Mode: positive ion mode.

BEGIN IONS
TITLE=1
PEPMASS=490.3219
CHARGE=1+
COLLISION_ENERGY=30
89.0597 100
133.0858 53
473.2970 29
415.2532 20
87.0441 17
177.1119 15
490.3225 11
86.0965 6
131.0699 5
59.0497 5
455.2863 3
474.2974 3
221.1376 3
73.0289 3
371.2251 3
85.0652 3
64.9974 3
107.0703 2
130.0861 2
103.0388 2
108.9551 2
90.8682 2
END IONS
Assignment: Likely formula C21H44O11 ([M+NH4]+, ion C21H48NO11+). Likely class: Organooxygen compounds. (p = 0.94). Retention time: 7.0 min.
Peak assignments: 490.3225 precursor | 473.2970 C21H45O11+ (NH3 lost) | 415.2532 C18H39O10+ (C3H9NO lost) | 177.1119 C8H17O4+ | 131.0699 C6H11O3+ | 89.0597 C4H9O2+ | 87.0441 C4H7O2+ | 59.0497 C3H7O+
Chance of each structure for C21H44O11 [M+NH4]+: COCCOCCOCCOCCOCCOCCOCCOCCOCCOCCO, p=0.30 | OCCOCCOCCOCCOCCCOCCOCCOCCOCCOCCO (in silico), p=0.03 | CC(O)COCCOCCOCCOCCOCCOCCOCCOCCOCCO, p=0.03 | something else, p=0.64

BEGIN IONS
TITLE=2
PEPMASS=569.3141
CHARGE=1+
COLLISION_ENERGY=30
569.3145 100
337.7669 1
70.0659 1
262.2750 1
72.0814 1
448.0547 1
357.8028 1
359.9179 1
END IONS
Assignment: Unknown. Retention time: 7.0 min.

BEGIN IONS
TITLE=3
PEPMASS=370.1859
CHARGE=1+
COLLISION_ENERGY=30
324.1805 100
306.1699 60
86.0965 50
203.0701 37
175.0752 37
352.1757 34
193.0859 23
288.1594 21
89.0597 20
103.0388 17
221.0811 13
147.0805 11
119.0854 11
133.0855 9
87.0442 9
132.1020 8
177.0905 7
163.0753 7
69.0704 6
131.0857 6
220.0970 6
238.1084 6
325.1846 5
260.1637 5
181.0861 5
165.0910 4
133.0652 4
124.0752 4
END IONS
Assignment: Likely formula C18H27NO7 ([M+H]+, ion C18H28NO7+). Likely class: Carboxylic acids and derivatives. (p = 0.95). Retention time: 7.0 min.
Peak assignments: 352.1757 C18H26NO6+ (H2O lost) | 324.1805 C17H26NO5+ (CH2O2 lost) | 306.1699 C17H24NO4+ (CH2O2 + H2O lost) | 288.1594 C17H22NO3+ (CH6O4 lost) | 260.1637 C16H22NO2+ | 238.1084 C12H16NO4+ | 221.0811 C12H13O4+ | 220.0970 C12H14NO3+ | 203.0701 C12H11O3+ | 193.0859 C11H13O3+ | 181.0861 C10H13O3+ | 177.0905 C11H13O2+ | 175.0752 C11H11O2+ | 165.0910 C10H13O2+ | 163.0753 C10H11O2+ | 147.0805 C10H11O+ | 133.0652 C9H9O+ | 132.1020 C6H14NO2+ | 131.0857 C10H11+ | 124.0752 C7H10NO+ | 119.0854 C9H11+ | 103.0388 C4H7O3+ | 89.0597 C4H9O2+ | 87.0442 C4H7O2+ | 86.0965 C5H12N+ | 69.0704 C5H9+

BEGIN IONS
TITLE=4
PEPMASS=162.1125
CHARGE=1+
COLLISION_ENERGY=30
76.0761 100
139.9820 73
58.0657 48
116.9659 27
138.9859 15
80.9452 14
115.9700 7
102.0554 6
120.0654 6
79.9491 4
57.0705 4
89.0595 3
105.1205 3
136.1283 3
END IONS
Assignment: Composition C7H16NO3+; not identified further. (p = 0.95). Retention time: 6.8 min.
Peak assignments: 120.0654 C4H10NO3+ (C3H6 lost) | 102.0554 C4H8NO2+ (C3H8O lost) | 76.0761 C3H10NO+ (C4H6O2 lost) | 58.0657 C3H8N+ | 57.0705 C4H9+

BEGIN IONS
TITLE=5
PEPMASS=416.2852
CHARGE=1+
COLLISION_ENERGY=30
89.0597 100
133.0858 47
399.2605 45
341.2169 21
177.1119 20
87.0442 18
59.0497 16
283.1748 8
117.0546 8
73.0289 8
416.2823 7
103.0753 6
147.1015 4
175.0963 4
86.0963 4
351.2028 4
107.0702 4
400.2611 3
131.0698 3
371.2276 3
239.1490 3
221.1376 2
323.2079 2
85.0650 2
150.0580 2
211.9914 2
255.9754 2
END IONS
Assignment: Likely formula C18H38O9 ([M+NH4]+, ion C18H42NO9+). Likely class: Organooxygen compounds. (p = 0.95). Retention time: 7.0 min.
Peak assignments: 416.2823 precursor | 399.2605 C18H39O9+ (NH3 lost) | 341.2169 C15H33O8+ (C3H9NO lost) | 283.1748 C12H27O7+ | 177.1119 C8H17O4+ | 175.0963 C8H15O4+ | 147.1015 C7H15O3+ | 117.0546 C5H9O3+ | 103.0753 C5H11O2+ | 89.0597 C4H9O2+ | 87.0442 C4H7O2+ | 73.0289 C3H5O2+ | 59.0497 C3H7O+
Chance of each structure for C18H38O9 [M+NH4]+: CC(O)COC(C)COCCOCCOCCOCCOCCOCCO (in silico), p=0.13 | COCCOCCOCCOCCOCCOCCOCCOCCCO, p=0.05 | COCCOCCOCCOCCOCCOCCOCCOCCOC, p=0.05 | CC(CO)OCC(C)OCCOCCOCCOCCOCCOCCO (in silico), p=0.03 | something else, p=0.74

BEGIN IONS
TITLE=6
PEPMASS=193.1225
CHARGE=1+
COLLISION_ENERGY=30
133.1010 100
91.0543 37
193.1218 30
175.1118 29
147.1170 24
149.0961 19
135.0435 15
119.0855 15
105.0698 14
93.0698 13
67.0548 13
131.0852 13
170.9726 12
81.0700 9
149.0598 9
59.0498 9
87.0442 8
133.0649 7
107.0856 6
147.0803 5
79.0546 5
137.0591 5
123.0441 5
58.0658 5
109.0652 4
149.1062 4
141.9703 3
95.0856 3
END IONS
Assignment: Composition C12H17O2+; not identified further. (p = 1.00). Retention time: 6.9 min.
Peak assignments: 193.1218 precursor | 175.1118 C12H15O+ (H2O lost) | 149.0961 C10H13O+ (C2H4O lost) | 149.0598 C9H9O2+ (C3H8 lost) | 147.1170 C11H15+ (CH2O2 lost) | 147.0803 C10H11O+ (C2H6O lost) | 137.0591 C8H9O2+ (C4H8 lost) | 135.0435 C8H7O2+ (C4H10 lost) | 133.0649 C9H9O+ (C3H8O lost) | 131.0852 C10H11+ (C2H6O2 lost) | 123.0441 C7H7O2+ (C5H10 lost) | 119.0855 C9H11+ (C3H6O2 lost) | 107.0856 C8H11+ (C4H6O2 lost) | 105.0698 C8H9+ (C4H8O2 lost) | 93.0698 C7H9+ | 91.0543 C7H7+ | 87.0442 C4H7O2+ | 81.0700 C6H9+ | 79.0546 C6H7+ | 67.0548 C5H7+ | 59.0498 C3H7O+
Chance of each structure: Jasmonic acid, CCC=CCC1C(=O)CCC1CC(=O)O as [M+H-H2O]+, p=0.25 | 3a,4,5,5a,6,7,8,9b-octahydro-3H-benzo[g][1]benzofuran-2-one, O=C1CC2CCC3CCCC=C3C2O1 as [M+H]+, p=0.08 | something else, p=0.67

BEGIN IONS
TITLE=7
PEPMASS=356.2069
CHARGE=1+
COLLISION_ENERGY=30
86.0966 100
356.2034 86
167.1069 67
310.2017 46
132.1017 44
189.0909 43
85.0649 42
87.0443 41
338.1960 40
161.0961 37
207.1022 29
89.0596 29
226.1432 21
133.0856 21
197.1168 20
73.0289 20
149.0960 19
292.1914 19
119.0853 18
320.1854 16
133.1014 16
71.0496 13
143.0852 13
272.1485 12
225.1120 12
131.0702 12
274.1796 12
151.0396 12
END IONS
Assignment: Unknown. Retention time: 6.9 min.

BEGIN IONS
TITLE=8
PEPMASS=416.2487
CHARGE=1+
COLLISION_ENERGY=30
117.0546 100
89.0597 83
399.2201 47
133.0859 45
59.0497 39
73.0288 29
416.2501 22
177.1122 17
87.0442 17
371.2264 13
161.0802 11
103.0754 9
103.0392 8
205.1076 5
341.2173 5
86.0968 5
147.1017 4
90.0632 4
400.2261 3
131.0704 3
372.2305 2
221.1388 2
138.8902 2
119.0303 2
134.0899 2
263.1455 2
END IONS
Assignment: Likely formula C17H34O10 ([M+NH4]+, ion C17H38NO10+). (p = 0.95). Retention time: 7.0 min.
Peak assignments: 416.2501 precursor | 371.2264 C16H35O9+ (CH3NO lost) | 341.2173 C15H33O8+ (C2H5NO2 lost) | 205.1076 C9H17O5+ | 177.1122 C8H17O4+ | 161.0802 C7H13O4+ | 117.0546 C5H9O3+ | 103.0754 C5H11O2+ | 103.0392 C4H7O3+ | 89.0597 C4H9O2+ | 87.0442 C4H7O2+ | 73.0288 C3H5O2+ | 59.0497 C3H7O+
Chance of each structure for C17H34O10 [M+NH4]+: COC(=O)COCCOCCOCCOCCOCCOCCOCCO, p=0.21 | O=COCCOCCOCCOCCOCCOCCOCCOCCO (in silico), p=0.10 | O=C(O)CCOCCOCCOCCOCCOCCOCCOCCO, p=0.05 | something else, p=0.64

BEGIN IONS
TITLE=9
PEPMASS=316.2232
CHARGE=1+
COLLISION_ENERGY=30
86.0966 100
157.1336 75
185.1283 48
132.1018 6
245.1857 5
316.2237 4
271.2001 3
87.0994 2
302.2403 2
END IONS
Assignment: Likely formula C15H29N3O4 ([M+H]+, ion C15H30N3O4+). (p = 0.99). Retention time: 6.9 min.
Peak assignments: 316.2237 precursor | 245.1857 C12H25N2O3+ (C3H5NO lost) | 185.1283 C9H17N2O2+ | 157.1336 C8H17N2O+ | 132.1018 C6H14NO2+ | 86.0966 C5H12N+
Chance of each structure for C15H29N3O4 [M+H]+: Ala-Ile-Ile, CCC(C)C(NC(=O)C(NC(=O)C(C)N)C(C)CC)C(=O)O, p=0.08 | Ala-Ile-Leu, CCC(C)C(NC(=O)C(C)N)C(=O)NC(CC(C)C)C(=O)O, p=0.06 | Ala-Leu-Ile, CCC(C)C(NC(=O)C(CC(C)C)NC(=O)C(C)N)C(=O)O, p=0.05 | Ala-Leu-Leu, CC(C)CC(NC(=O)C(CC(C)C)NC(=O)C(C)N)C(=O)O, p=0.03 | something else, p=0.78

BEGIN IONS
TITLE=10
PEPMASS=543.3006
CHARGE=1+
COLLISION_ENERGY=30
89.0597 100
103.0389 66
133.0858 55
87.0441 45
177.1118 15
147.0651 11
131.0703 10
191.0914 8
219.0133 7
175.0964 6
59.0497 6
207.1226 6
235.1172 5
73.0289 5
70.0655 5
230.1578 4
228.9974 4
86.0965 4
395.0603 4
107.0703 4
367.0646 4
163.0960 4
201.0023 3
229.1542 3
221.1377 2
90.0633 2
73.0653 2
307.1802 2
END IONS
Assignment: Composition C24H47O13+; not identified further. (p = 0.97). Retention time: 7.0 min.
Peak assignments: 235.1172 C10H19O6+ | 228.9974 C8H5O8+ | 219.0133 C7H7O8+ | 207.1226 C9H19O5+ | 191.0914 C8H15O5+ | 177.1118 C8H17O4+ | 175.0964 C8H15O4+ | 147.0651 C6H11O4+ | 131.0703 C6H11O3+ | 103.0389 C4H7O3+ | 89.0597 C4H9O2+ | 87.0441 C4H7O2+ | 73.0289 C3H5O2+ | 59.0497 C3H7O+
Chance of each structure for C24H46O13 [M+H]+: CC(C)(C)OC(=O)COCCOCCOCCOCCOCCOCCOCCOCCOCC(=O)O, p=0.14 | something else, p=0.86

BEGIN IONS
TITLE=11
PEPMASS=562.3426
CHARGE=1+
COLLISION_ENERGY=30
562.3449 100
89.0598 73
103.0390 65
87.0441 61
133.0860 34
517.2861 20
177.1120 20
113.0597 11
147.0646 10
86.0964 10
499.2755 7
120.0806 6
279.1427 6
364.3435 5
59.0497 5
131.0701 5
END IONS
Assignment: Likely formula C24H48O13 ([M+NH4]+, ion C24H52NO13+). (p = 0.96). Retention time: 6.8 min.
Peak assignments: 562.3449 precursor | 517.2861 C22H45O13+ (C2H7N lost) | 499.2755 C22H43O12+ (C2H9NO lost) | 279.1427 C12H23O7+ | 177.1120 C8H17O4+ | 147.0646 C6H11O4+ | 131.0701 C6H11O3+ | 113.0597 C6H9O2+ | 103.0390 C4H7O3+ | 89.0598 C4H9O2+ | 87.0441 C4H7O2+ | 59.0497 C3H7O+
Chance of each structure for C24H48O13 [M+NH4]+: CCOC(=O)COCCOCCOCCOCCOCCOCCOCCOCCOCCOCCO (in silico), p=0.19 | COC(=O)CCOCCOCCOCCOCCOCCOCCOCCOCCOCCOCCO, p=0.03 | something else, p=0.78

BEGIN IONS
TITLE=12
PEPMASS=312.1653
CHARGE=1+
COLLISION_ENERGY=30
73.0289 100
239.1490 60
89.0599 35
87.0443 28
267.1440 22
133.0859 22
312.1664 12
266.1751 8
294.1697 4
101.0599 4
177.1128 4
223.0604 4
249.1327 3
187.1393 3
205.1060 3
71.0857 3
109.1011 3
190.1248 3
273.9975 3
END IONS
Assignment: Composition C12H26NO8+; not identified further. Likely class: Carboxylic acids and derivatives. (p = 0.97). Retention time: 6.8 min.
Peak assignments: 312.1664 precursor | 267.1440 C11H23O7+ (CH3NO lost) | 239.1490 C10H23O6+ (C2H3NO2 lost) | 101.0599 C5H9O2+ | 89.0599 C4H9O2+ | 87.0443 C4H7O2+ | 73.0289 C3H5O2+

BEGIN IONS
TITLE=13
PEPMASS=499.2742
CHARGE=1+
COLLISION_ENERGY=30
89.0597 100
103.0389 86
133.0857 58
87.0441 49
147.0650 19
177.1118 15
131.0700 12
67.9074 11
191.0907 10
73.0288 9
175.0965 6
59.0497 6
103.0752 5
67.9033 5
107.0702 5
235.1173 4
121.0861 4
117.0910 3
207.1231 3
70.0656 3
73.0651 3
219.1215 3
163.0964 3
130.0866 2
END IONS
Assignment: Composition C22H43O12+; not identified further. (p = 0.98). Retention time: 6.8 min.
Peak assignments: 235.1173 C10H19O6+ | 191.0907 C8H15O5+ | 177.1118 C8H17O4+ | 175.0965 C8H15O4+ | 147.0650 C6H11O4+ | 131.0700 C6H11O3+ | 107.0702 C4H11O3+ | 103.0752 C5H11O2+ | 103.0389 C4H7O3+ | 89.0597 C4H9O2+ | 87.0441 C4H7O2+ | 73.0288 C3H5O2+ | 59.0497 C3H7O+

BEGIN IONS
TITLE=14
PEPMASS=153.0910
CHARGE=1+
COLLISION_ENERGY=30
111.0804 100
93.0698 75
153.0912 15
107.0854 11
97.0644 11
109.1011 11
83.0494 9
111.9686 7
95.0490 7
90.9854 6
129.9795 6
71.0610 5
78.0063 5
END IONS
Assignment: Composition C9H13O2+; not identified further. (p = 1.00). Retention time: 7.0 min.
Peak assignments: 153.0912 precursor | 111.0804 C7H11O+ (C2H2O lost) | 109.1011 C8H13+ (CO2 lost) | 107.0854 C8H11+ (CH2O2 lost) | 97.0644 C6H9O+ (C3H4O lost) | 95.0490 C6H7O+ (C3H6O lost) | 93.0698 C7H9+ (C2H4O2 lost) | 83.0494 C5H7O+ (C4H6O lost)

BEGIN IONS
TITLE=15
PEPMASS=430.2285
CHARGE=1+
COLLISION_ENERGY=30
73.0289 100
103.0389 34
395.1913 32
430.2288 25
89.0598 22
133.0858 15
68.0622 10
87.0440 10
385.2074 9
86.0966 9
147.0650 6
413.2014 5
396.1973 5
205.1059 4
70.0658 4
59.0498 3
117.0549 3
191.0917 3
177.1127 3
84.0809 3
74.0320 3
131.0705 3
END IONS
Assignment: Ion formula probably C17H36NO11+. Likely class: Carboxylic acids and derivatives. (p = 0.73). Retention time: 6.8 min.
Peak assignments: 430.2288 precursor | 413.2014 C17H33O11+ (NH3 lost) | 395.1913 C17H31O10+ (H2O + NH3 lost) | 385.2074 C16H33O10+ (CH3NO lost) | 147.0650 C6H11O4+ | 103.0389 C4H7O3+ | 89.0598 C4H9O2+ | 87.0440 C4H7O2+ | 73.0289 C3H5O2+

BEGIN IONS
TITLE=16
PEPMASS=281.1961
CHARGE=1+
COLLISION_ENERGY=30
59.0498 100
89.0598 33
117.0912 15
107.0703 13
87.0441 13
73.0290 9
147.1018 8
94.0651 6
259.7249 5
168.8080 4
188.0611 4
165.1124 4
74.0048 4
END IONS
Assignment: Likely formula C13H28O6 ([M+H]+, ion C13H29O6+). (p = 0.97). Retention time: 7.0 min.
Peak assignments: 165.1124 C7H17O4+ | 147.1018 C7H15O3+ | 117.0912 C6H13O2+ | 107.0703 C4H11O3+ | 89.0598 C4H9O2+ | 87.0441 C4H7O2+ | 73.0290 C3H5O2+ | 59.0498 C3H7O+
Chance of each structure for C13H28O6 [M+H]+: COCC(O)COC(C)COC(C)COC(C)CO, p=0.35 | something else, p=0.65

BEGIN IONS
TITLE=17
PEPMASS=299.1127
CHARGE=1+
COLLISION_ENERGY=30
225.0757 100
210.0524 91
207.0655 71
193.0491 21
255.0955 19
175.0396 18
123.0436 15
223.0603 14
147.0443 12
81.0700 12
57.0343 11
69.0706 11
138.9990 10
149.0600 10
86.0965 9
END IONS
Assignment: Likely formula C14H18O7 ([M+H]+, ion C14H19O7+). (p = 0.84). Retention time: 6.9 min.
Peak assignments: 225.0757 C11H13O5+ (C3H6O2 lost) | 223.0603 C11H11O5+ (C3H8O2 lost) | 210.0524 C10H10O5+• | 207.0655 C11H11O4+ (C3H8O3 lost) | 193.0491 C10H9O4+ | 149.0600 C9H9O2+ | 147.0443 C9H7O2+ | 123.0436 C7H7O2+ | 81.0700 C6H9+ | 69.0706 C5H9+ | 57.0343 C3H5O+
Chance of each structure for C14H18O7 [M+H]+: COc1cc(C=CC(=O)O)cc(OC)c1OCC(O)CO (in silico), p=0.05 | COc1cc(C=CC(=O)O)cc(OC)c1OC(CO)CO (in silico), p=0.05 | something else, p=0.90

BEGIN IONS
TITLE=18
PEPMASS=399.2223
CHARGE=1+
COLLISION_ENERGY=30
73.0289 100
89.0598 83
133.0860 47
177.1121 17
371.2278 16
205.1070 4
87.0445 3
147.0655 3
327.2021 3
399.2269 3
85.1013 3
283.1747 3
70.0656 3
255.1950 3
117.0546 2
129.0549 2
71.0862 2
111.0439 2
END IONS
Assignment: Likely formula C17H34O10 ([M+H]+, ion C17H35O10+). (p = 0.92). Retention time: 6.8 min.
Peak assignments: 399.2269 precursor | 371.2278 C16H35O9+ (CO lost) | 205.1070 C9H17O5+ | 177.1121 C8H17O4+ | 89.0598 C4H9O2+ | 73.0289 C3H5O2+
Chance of each structure for C17H34O10 [M+H]+: O=COCCOCCOCCOCCOCCOCCOCCOCCO (in silico), p=0.17 | O=C(O)CCOCCOCCOCCOCCOCCOCCOCCO, p=0.15 | something else, p=0.68

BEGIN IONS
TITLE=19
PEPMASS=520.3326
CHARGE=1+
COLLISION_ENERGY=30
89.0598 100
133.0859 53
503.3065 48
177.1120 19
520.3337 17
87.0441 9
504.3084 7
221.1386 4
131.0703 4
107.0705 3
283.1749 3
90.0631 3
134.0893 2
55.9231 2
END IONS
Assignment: Neutral formula C22H46O12 ([M+NH4]+); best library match undecaethylene glycol, SMILES O(CCOCCO)CCOCCOCCOCCOCCOCCOCCOCCOCCO. (Organooxygen compounds). Retention time: 6.8 min.
Peak assignments: 520.3337 precursor | 503.3065 C22H47O12+ (NH3 lost) | 221.1386 C10H21O5+ (piece *CCOCCOCCOCCOCCO) | 177.1120 C8H17O4+ (piece *CCOCCOCCOCCO) | 131.0703 C6H11O3+ | 89.0598 C4H9O2+ (piece *CCOCCO) | 87.0441 C4H7O2+

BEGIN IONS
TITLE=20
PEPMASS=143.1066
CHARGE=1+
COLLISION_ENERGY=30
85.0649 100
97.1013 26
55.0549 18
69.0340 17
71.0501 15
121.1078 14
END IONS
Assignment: Likely formula C8H14O2 ([M+H]+, ion C8H15O2+). (p = 0.83). Retention time: 7.0 min.
Peak assignments: 97.1013 C7H13+ (CH2O2 lost) | 85.0649 C5H9O+ (C3H6O lost) | 71.0501 C4H7O+ (C4H8O lost) | 69.0340 C4H5O+ (C4H10O lost) | 55.0549 C4H7+ (C4H8O2 lost)
Chance of each structure for C8H14O2 [M+H]+: 6-hydroxyoct-3-en-2-one, CCC(O)CC=CC(C)=O, p=0.07 | 6-Methylheptan-2,4-dione, CC(=O)CC(=O)CC(C)C, p=0.03 | something else, p=0.90

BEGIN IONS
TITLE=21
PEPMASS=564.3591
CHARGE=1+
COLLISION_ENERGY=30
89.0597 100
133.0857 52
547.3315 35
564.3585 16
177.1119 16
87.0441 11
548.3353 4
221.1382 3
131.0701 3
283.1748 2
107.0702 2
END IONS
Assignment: [M+NH4]+ of dodecaethylene glycol (C24H50O13); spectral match. C(COCCOCCOCCOCCOCCOCCOCCOCCOCCO)OCCOCCO. Retention time: 6.9 min.
Peak assignments: 564.3585 precursor | 547.3315 C24H51O13+ (NH3 lost) | 221.1382 C10H21O5+ (piece *CCOCCOCCOCCOCCO) | 177.1119 C8H17O4+ (piece *CCOCCOCCOCCO) | 131.0701 C6H11O3+ | 89.0597 C4H9O2+ (piece *CCOCCO) | 87.0441 C4H7O2+

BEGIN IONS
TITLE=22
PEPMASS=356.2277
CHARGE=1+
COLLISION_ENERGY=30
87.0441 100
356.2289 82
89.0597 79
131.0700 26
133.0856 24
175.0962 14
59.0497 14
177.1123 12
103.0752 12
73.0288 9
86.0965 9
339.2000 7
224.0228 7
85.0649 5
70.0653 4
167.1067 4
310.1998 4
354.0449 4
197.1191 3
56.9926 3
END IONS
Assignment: Composition C15H34NO8+; not identified further. (p = 0.97). Retention time: 7.0 min.
Peak assignments: 356.2289 precursor | 339.2000 C15H31O8+ (NH3 lost) | 177.1123 C8H17O4+ | 175.0962 C8H15O4+ | 167.1067 C10H15O2+ | 131.0700 C6H11O3+ | 103.0752 C5H11O2+ | 89.0597 C4H9O2+ | 87.0441 C4H7O2+ | 85.0649 C5H9O+ | 73.0288 C3H5O2+ | 59.0497 C3H7O+

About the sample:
Acquired on: Thermo Scientific Q Exactive Plus
